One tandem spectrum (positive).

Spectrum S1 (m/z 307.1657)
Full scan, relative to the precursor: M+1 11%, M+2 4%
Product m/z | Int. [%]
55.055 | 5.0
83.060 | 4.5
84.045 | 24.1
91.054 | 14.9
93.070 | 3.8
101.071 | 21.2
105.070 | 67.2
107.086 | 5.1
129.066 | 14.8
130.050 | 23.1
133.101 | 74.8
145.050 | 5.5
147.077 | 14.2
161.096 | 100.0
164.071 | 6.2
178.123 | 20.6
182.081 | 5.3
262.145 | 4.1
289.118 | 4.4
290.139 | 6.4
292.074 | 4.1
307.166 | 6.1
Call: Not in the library, but it fragments like FA 10:3 amide of glutamine offset by +12.0000 = +C. Ion C16H23N2O4+, neutral C16H22N2O4. The formula is firmer than the structure. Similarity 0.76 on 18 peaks. Eluted at 355 s. Collision energy 30.
Fragment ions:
- m/z 307.166 precursor
- m/z 290.139 C16H20NO4+
- m/z 178.123 C11H16NO+
- m/z 161.096 C11H13O+
- m/z 147.077 C5H11N2O3+
- m/z 133.101 C10H13+
- m/z 130.050 C5H8NO3+
- m/z 129.066 C5H9N2O2+
- m/z 107.086 C8H11+
- m/z 105.070 C8H9+
- m/z 101.071 C4H9N2O+
- m/z 93.070 C7H9+
- m/z 91.054 C7H7+
- m/z 84.045 C4H6NO+
- m/z 83.060 C4H7N2+
- m/z 55.055 C4H7+

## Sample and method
Source: Arabidopsis thaliana
Instrument: Thermo Q Exactive HF hybrid Orbitrap
Method: HILIC amide, positive mode
Material: plant tissue
Study: Arabidopsis Nit1 knockout metabolomics
